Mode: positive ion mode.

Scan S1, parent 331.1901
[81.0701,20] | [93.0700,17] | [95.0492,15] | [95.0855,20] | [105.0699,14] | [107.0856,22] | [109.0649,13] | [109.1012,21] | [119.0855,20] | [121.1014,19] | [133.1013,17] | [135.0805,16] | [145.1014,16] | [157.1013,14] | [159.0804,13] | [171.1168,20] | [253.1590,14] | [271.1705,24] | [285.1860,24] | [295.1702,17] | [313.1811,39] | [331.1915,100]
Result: The ion is C20H27O4+. RT 329 s.
Annotated peaks: 81.0701 C6H9+; 93.0700 C7H9+; 95.0492 C6H7O+; 95.0855 C7H11+; 105.0699 C8H9+; 107.0856 C8H11+; 109.0649 C7H9O+; 109.1012 C8H13+; 119.0855 C9H11+; 121.1014 C9H13+; 133.1013 C10H13+; 135.0805 C9H11O+; 145.1014 C11H13+; 157.1013 C12H13+; 159.0804 C11H11O+; 171.1168 C13H15+; 253.1590 C18H21O+; 271.1705 C18H23O2+; 285.1860 C19H25O2+; 295.1702 C20H23O2+; 313.1811 C20H25O3+; 331.1915 C20H27O4+ precursor

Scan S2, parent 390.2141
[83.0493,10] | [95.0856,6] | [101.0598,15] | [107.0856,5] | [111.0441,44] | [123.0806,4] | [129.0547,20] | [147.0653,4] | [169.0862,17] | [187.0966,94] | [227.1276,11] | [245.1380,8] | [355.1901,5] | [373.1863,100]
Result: The ion is C18H32NO8+. Likely class: Carboxylic acids and derivatives. RT 331 s.
Annotated peaks: 83.0493 C5H7O+; 95.0856 C7H11+; 101.0598 C5H9O2+; 107.0856 C8H11+; 111.0441 C6H7O2+; 123.0806 C8H11O+; 129.0547 C6H9O3+; 147.0653 C6H11O4+; 169.0862 C9H13O3+; 187.0966 C9H15O4+; 227.1276 C12H19O4+; 245.1380 C12H21O5+; 373.1863 C18H29O8+

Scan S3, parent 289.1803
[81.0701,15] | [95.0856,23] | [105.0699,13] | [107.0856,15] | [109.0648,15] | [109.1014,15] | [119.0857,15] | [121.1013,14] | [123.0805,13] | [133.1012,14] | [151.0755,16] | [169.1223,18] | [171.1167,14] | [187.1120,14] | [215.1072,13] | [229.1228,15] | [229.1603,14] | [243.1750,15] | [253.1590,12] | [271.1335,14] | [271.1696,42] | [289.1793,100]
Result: The ion is C18H25O3+. RT 332 s.
Annotated peaks: 81.0701 C6H9+; 95.0856 C7H11+; 105.0699 C8H9+; 107.0856 C8H11+; 109.0648 C7H9O+; 109.1014 C8H13+; 119.0857 C9H11+; 121.1013 C9H13+; 123.0805 C8H11O+; 133.1012 C10H13+; 151.0755 C9H11O2+; 169.1223 C10H17O2+; 171.1167 C13H15+; 187.1120 C13H15O+; 215.1072 C14H15O2+; 229.1228 C15H17O2+; 243.1750 C17H23O+; 253.1590 C18H21O+; 271.1696 C18H23O2+; 289.1793 C18H25O3+ precursor

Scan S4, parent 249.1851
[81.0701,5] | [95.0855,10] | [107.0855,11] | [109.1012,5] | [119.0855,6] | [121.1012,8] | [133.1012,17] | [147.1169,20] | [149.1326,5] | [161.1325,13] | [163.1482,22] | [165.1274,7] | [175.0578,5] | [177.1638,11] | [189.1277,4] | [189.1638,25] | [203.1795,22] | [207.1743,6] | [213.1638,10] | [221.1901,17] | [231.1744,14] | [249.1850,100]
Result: The ion is C16H25O2+. RT 333 s.
Annotated peaks: 81.0701 C6H9+; 95.0855 C7H11+; 107.0855 C8H11+; 109.1012 C8H13+; 119.0855 C9H11+; 121.1012 C9H13+; 133.1012 C10H13+; 147.1169 C11H15+; 149.1326 C11H17+; 161.1325 C12H17+; 163.1482 C12H19+; 165.1274 C11H17O+; 177.1638 C13H21+; 189.1277 C13H17O+; 189.1638 C14H21+; 203.1795 C15H23+; 207.1743 C14H23O+; 213.1638 C16H21+; 221.1901 C15H25O+; 231.1744 C16H23O+; 249.1850 C16H25O2+ precursor

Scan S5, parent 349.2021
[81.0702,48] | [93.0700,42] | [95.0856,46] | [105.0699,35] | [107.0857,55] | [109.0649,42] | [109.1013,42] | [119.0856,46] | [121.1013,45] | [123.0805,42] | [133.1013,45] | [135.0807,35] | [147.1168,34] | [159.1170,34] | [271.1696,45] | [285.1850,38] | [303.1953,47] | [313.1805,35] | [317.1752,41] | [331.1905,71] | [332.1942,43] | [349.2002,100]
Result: The ion is C20H29O5+. RT 334 s.
Annotated peaks: 81.0702 C6H9+; 93.0700 C7H9+; 95.0856 C7H11+; 105.0699 C8H9+; 107.0857 C8H11+; 109.0649 C7H9O+; 109.1013 C8H13+; 119.0856 C9H11+; 121.1013 C9H13+; 123.0805 C8H11O+; 133.1013 C10H13+; 135.0807 C9H11O+; 147.1168 C11H15+; 159.1170 C12H15+; 271.1696 C18H23O2+; 285.1850 C19H25O2+; 303.1953 C19H27O3+; 313.1805 C20H25O3+; 317.1752 C19H25O4+; 331.1905 C20H27O4+; 349.2002 C20H29O5+ precursor

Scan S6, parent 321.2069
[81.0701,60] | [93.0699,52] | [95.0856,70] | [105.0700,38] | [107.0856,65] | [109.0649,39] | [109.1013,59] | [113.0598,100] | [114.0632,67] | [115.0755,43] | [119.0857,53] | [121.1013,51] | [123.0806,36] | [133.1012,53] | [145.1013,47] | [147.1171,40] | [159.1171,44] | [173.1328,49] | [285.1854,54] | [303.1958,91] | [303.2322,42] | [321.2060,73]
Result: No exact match. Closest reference: a known compound, CC1CCC2(CO)C(C(=O)O)=CCCC2C1(C)CCC(CO)CCO ([M+H-2H2O]+ 319.2268), shifted by +1.9793 (+O -CH2). (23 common, 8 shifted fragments) That gives C19H29O4+. Treat the relationship as a lead only. RT 336 s.
Annotated peaks: 81.0701 C6H9+; 93.0699 C7H9+; 95.0856 C7H11+; 105.0700 C8H9+; 107.0856 C8H11+; 109.0649 C7H9O+; 109.1013 C8H13+; 113.0598 C6H9O2+; 119.0857 C9H11+; 121.1013 C9H13+; 123.0806 C8H11O+; 133.1012 C10H13+; 145.1013 C11H13+; 147.1171 C11H15+; 159.1171 C12H15+; 173.1328 C13H17+; 285.1854 C19H25O2+; 303.1958 C19H27O3+; 321.2060 C19H29O4+ precursor

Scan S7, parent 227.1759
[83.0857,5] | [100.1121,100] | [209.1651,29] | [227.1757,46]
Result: The ion is C12H23N2O2+. RT 336 s.
Annotated peaks: 83.0857 C6H11+; 100.1121 C6H14N+; 209.1651 C12H21N2O+; 227.1757 C12H23N2O2+ precursor

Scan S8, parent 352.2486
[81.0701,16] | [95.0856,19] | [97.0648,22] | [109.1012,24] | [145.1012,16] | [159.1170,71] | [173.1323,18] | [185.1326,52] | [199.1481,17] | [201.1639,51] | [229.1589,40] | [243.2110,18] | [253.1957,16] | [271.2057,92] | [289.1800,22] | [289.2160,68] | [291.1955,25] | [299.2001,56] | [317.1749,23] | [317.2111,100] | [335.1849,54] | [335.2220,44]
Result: C20H34NO4+; most likely C20H30O4 as [M+NH4]+. No structure assigned. RT 336 s.
Annotated peaks: 81.0701 C6H9+; 95.0856 C7H11+; 97.0648 C6H9O+; 109.1012 C8H13+; 145.1012 C11H13+; 159.1170 C12H15+; 173.1323 C13H17+; 185.1326 C14H17+; 201.1639 C15H21+; 243.2110 C18H27+; 253.1957 C19H25+; 271.2057 C19H27O+; 289.1800 C18H25O3+; 289.2160 C19H29O2+; 291.1955 C18H27O3+; 299.2001 C20H27O2+; 317.2111 C20H29O3+; 335.2220 C20H31O4+

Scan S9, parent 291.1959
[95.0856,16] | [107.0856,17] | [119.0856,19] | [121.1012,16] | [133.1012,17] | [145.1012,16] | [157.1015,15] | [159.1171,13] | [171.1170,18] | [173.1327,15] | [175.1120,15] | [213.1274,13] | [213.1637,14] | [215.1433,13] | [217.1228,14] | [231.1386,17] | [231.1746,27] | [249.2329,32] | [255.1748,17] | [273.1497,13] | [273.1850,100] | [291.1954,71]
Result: C18H27O3+; most likely C18H26O3 as [M+H]+. No structure assigned. RT 337 s.
Annotated peaks: 95.0856 C7H11+; 107.0856 C8H11+; 119.0856 C9H11+; 121.1012 C9H13+; 133.1012 C10H13+; 145.1012 C11H13+; 157.1015 C12H13+; 159.1171 C12H15+; 171.1170 C13H15+; 173.1327 C13H17+; 175.1120 C12H15O+; 213.1274 C15H17O+; 213.1637 C16H21+; 215.1433 C15H19O+; 217.1228 C14H17O2+; 231.1386 C15H19O2+; 231.1746 C16H23O+; 255.1748 C18H23O+; 273.1850 C18H25O2+; 291.1954 C18H27O3+ precursor

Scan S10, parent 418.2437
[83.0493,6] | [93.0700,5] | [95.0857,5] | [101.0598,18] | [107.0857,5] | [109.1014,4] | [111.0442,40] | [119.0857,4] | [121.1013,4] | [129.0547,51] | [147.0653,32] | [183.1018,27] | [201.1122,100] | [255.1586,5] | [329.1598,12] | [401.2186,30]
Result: The ion is C20H36NO8+. RT 338 s.
Annotated peaks: 83.0493 C5H7O+; 93.0700 C7H9+; 95.0857 C7H11+; 101.0598 C5H9O2+; 107.0857 C8H11+; 109.1014 C8H13+; 111.0442 C6H7O2+; 119.0857 C9H11+; 121.1013 C9H13+; 129.0547 C6H9O3+; 147.0653 C6H11O4+; 183.1018 C10H15O3+; 201.1122 C10H17O4+; 255.1586 C14H23O4+; 329.1598 C16H25O7+; 401.2186 C20H33O8+

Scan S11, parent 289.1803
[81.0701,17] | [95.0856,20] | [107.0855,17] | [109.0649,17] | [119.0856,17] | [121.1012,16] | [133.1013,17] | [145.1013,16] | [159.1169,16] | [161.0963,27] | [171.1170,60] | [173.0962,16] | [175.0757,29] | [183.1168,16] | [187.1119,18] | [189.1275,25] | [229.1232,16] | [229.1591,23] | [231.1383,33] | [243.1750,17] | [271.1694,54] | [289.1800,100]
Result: The ion is C18H25O3+. RT 338 s.
Annotated peaks: 81.0701 C6H9+; 95.0856 C7H11+; 107.0855 C8H11+; 109.0649 C7H9O+; 119.0856 C9H11+; 121.1012 C9H13+; 133.1013 C10H13+; 145.1013 C11H13+; 159.1169 C12H15+; 161.0963 C11H13O+; 171.1170 C13H15+; 173.0962 C12H13O+; 175.0757 C11H11O2+; 183.1168 C14H15+; 187.1119 C13H15O+; 189.1275 C13H17O+; 229.1232 C15H17O2+; 229.1591 C16H21O+; 231.1383 C15H19O2+; 243.1750 C17H23O+; 271.1694 C18H23O2+; 289.1800 C18H25O3+ precursor

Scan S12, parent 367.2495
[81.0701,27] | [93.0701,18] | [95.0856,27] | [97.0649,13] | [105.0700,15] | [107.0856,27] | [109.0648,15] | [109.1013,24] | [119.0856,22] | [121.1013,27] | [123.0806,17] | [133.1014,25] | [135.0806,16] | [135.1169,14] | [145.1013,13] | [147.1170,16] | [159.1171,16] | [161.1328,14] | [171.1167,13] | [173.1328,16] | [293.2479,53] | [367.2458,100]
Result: No annotation. RT 340 s.

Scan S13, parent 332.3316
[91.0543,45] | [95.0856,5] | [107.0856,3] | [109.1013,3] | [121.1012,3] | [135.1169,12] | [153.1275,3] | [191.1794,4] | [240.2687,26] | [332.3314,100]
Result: Benzyl-dimethyl-tetradecylammonium, CCCCCCCCCCCCCC[N+](C)(C)Cc1ccccc1 or a close isomer (C23H42N, [M]+). Likely class: Benzene and substituted derivatives. RT 343 s.
Annotated peaks: 91.0543 C7H7+; 95.0856 C7H11+; 107.0856 C8H11+; 109.1013 C8H13+; 121.1012 C9H13+; 135.1169 C10H15+; 191.1794 C14H23+; 240.2687 C16H34N+; 332.3314 C23H42N+ precursor
Ranked candidates for C23H42N [M]+: Benzyl-dimethyl-tetradecylammonium, CCCCCCCCCCCCCC[N+](C)(C)Cc1ccccc1 93%; not listed 7%

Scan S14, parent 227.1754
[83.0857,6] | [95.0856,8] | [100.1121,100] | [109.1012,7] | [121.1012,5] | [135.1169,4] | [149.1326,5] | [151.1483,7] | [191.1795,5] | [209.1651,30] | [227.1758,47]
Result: The ion is C12H23N2O2+. RT 344 s.
Annotated peaks: 83.0857 C6H11+; 95.0856 C7H11+; 100.1121 C6H14N+; 109.1012 C8H13+; 121.1012 C9H13+; 135.1169 C10H15+; 149.1326 C11H17+; 151.1483 C11H19+; 209.1651 C12H21N2O+; 227.1758 C12H23N2O2+ precursor

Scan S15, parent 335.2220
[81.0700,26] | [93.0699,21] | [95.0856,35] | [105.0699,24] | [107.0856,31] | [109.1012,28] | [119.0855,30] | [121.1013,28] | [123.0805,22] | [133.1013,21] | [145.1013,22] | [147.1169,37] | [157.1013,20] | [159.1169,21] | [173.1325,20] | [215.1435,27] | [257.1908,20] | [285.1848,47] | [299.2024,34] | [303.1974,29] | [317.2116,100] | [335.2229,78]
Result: The ion is C20H31O4+. RT 347 s.
Annotated peaks: 81.0700 C6H9+; 93.0699 C7H9+; 95.0856 C7H11+; 105.0699 C8H9+; 107.0856 C8H11+; 109.1012 C8H13+; 119.0855 C9H11+; 121.1013 C9H13+; 123.0805 C8H11O+; 133.1013 C10H13+; 145.1013 C11H13+; 147.1169 C11H15+; 157.1013 C12H13+; 159.1169 C12H15+; 173.1325 C13H17+; 215.1435 C15H19O+; 257.1908 C18H25O+; 285.1848 C19H25O2+; 317.2116 C20H29O3+; 335.2229 C20H31O4+ precursor

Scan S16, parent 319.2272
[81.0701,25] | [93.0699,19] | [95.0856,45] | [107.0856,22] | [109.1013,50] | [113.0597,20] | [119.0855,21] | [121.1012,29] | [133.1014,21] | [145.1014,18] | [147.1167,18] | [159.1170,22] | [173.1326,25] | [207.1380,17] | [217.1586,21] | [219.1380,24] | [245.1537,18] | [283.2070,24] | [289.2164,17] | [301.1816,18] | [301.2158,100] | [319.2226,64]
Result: No confident match or formula. RT 351 s.

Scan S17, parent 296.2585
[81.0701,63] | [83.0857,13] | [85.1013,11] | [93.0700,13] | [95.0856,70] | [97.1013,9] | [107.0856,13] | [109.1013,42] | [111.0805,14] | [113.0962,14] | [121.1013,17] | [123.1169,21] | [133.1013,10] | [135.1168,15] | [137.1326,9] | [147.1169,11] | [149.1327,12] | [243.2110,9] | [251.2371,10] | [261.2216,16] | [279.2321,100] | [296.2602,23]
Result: The ion is C18H34NO2+. RT 353 s.
Annotated peaks: 81.0701 C6H9+; 83.0857 C6H11+; 85.1013 C6H13+; 93.0700 C7H9+; 95.0856 C7H11+; 97.1013 C7H13+; 107.0856 C8H11+; 109.1013 C8H13+; 111.0805 C7H11O+; 113.0962 C7H13O+; 121.1013 C9H13+; 123.1169 C9H15+; 133.1013 C10H13+; 135.1168 C10H15+; 137.1326 C10H17+; 147.1169 C11H15+; 149.1327 C11H17+; 243.2110 C18H27+; 251.2371 C17H31O+; 261.2216 C18H29O+; 279.2321 C18H31O2+; 296.2602 C18H34NO2+ precursor

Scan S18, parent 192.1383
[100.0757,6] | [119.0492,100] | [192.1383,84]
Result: The ion is C12H18NO+. Likely class: Benzene and substituted derivatives. RT 353 s.
Annotated peaks: 100.0757 C5H10NO+; 119.0492 C8H7O+; 192.1383 C12H18NO+ precursor

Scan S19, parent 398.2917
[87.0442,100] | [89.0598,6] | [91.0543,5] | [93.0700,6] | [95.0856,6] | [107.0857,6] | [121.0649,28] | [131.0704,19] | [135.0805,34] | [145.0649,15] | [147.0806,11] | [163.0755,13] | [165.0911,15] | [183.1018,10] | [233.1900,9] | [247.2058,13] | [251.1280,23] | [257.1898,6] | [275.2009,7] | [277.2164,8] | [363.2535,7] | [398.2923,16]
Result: C22H40NO5+; most likely C22H36O5 as [M+NH4]+. No structure assigned. RT 354 s.
Annotated peaks: 87.0442 C4H7O2+; 91.0543 C7H7+; 93.0700 C7H9+; 95.0856 C7H11+; 107.0857 C8H11+; 121.0649 C8H9O+; 131.0704 C6H11O3+; 135.0805 C9H11O+; 145.0649 C10H9O+; 147.0806 C10H11O+; 163.0755 C10H11O2+; 165.0911 C10H13O2+; 183.1018 C10H15O3+; 233.1900 C16H25O+; 247.2058 C17H27O+; 277.2164 C18H29O2+; 363.2535 C22H35O4+; 398.2923 C22H40NO5+ precursor

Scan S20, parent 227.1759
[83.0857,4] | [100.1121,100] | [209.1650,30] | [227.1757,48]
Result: The ion is C12H23N2O2+. RT 355 s.
Annotated peaks: 83.0857 C6H11+; 100.1121 C6H14N+; 209.1650 C12H21N2O+; 227.1757 C12H23N2O2+ precursor

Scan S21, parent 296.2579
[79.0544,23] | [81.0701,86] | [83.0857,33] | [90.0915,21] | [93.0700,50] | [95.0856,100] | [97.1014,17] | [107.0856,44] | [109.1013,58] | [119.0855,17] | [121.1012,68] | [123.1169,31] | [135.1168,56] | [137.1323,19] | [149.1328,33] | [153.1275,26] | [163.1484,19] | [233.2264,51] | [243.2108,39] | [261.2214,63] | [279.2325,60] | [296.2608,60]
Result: Unassigned. RT 359 s.

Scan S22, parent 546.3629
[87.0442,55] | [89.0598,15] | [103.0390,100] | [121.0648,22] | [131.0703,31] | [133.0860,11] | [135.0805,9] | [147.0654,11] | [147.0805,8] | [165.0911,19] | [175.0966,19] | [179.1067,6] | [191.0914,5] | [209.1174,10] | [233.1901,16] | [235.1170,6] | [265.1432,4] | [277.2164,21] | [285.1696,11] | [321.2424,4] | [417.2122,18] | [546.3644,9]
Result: C28H52NO9+; most likely C28H48O9 as [M+NH4]+. No structure assigned. Likely class: Benzene and substituted derivatives. RT 359 s.
Annotated peaks: 87.0442 C4H7O2+; 89.0598 C4H9O2+; 103.0390 C4H7O3+; 121.0648 C8H9O+; 131.0703 C6H11O3+; 133.0860 C6H13O3+; 135.0805 C9H11O+; 147.0654 C6H11O4+; 147.0805 C10H11O+; 165.0911 C10H13O2+; 175.0966 C8H15O4+; 179.1067 C11H15O2+; 191.0914 C8H15O5+; 209.1174 C12H17O3+; 233.1901 C16H25O+; 235.1170 C10H19O6+; 265.1432 C15H21O4+; 277.2164 C18H29O2+; 285.1696 C15H25O5+; 321.2424 C20H33O3+; 417.2122 C20H33O9+; 546.3644 C28H52NO9+ precursor
Ranked candidates for C28H48O9 [M+NH4]+: CC(C)(C)CC(C)(C)c1ccc(OCCOCCOCCOCCOCCOCCOCC(=O)O)cc1 (in silico) 22%; CCCCCCCCc1ccc(OCCOCCOCCOCCOCCOCCOCC(=O)O)cc1 6%; not listed 72%

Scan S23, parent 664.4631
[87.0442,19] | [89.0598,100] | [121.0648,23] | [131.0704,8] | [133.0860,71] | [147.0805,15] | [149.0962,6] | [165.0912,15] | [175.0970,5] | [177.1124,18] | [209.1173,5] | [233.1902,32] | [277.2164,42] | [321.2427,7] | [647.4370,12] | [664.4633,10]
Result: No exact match. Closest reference: Nonoxynol-9, CCCCCCCCCc1ccc(OCCOCCOCCOCCOCCOCCOCCOCCOCCO)cc1 ([M+NH4]+ 634.4525), shifted by +30.0106 (+CH2O). (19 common, 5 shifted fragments) So [M+NH4]+ of C34H62O11. Treat the relationship as a lead only. RT 360 s.
Annotated peaks: 87.0442 C4H7O2+; 89.0598 C4H9O2+; 121.0648 C8H9O+; 131.0704 C6H11O3+; 133.0860 C6H13O3+; 147.0805 C10H11O+; 149.0962 C10H13O+; 165.0912 C10H13O2+; 175.0970 C8H15O4+; 177.1124 C8H17O4+; 209.1173 C12H17O3+; 277.2164 C18H29O2+; 321.2427 C20H33O3+; 647.4370 C34H63O11+; 664.4633 C34H66NO11+ precursor

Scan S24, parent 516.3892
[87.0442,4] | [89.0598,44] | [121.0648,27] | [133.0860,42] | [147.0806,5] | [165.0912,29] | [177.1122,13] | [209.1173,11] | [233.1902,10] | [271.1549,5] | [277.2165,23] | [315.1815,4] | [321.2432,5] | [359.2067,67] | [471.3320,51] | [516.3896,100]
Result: C28H54NO7+; most likely C28H50O7 as [M+NH4]+. No structure assigned. RT 361 s.
Annotated peaks: 87.0442 C4H7O2+; 121.0648 C8H9O+; 147.0806 C10H11O+; 165.0912 C10H13O2+; 209.1173 C12H17O3+; 233.1902 C16H25O+; 271.1549 C14H23O5+; 277.2165 C18H29O2+; 315.1815 C16H27O6+; 359.2067 C18H31O7+; 471.3320 C26H47O7+; 516.3896 C28H54NO7+ precursor

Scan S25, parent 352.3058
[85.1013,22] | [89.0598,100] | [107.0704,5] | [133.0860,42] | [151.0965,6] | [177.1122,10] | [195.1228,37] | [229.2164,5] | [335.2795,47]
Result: C18H42NO5+; most likely C18H38O5 as [M+NH4]+. No structure assigned. Likely class: Organooxygen compounds. RT 363 s.
Annotated peaks: 85.1013 C6H13+; 107.0704 C4H11O3+; 151.0965 C6H15O4+; 195.1228 C8H19O5+; 335.2795 C18H39O5+
Ranked candidates for C18H38O5 [M+NH4]+: 2-[2-[2-(2-decoxyethoxy)ethoxy]ethoxy]ethanol, CCCCCCCCCCOCCOCCOCCOCCO 37%; 2-[2-[2-[2-(8-methylnonoxy)ethoxy]ethoxy]ethoxy]ethanol, CC(C)CCCCCCCOCCOCCOCCOCCO 5%; not listed 58%

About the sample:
Source given for the study: environmental samples
Acquired on: Q Exactive
Study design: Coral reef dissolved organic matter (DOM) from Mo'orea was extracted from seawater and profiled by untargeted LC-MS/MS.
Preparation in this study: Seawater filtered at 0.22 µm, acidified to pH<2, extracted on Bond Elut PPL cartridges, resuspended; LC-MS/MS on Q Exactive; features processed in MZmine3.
Setting: coral reef, Mo'orea
Method: Q Exactive LC-MS/MS, PPL extract
Material: seawater DOM (PPL extract)
Study: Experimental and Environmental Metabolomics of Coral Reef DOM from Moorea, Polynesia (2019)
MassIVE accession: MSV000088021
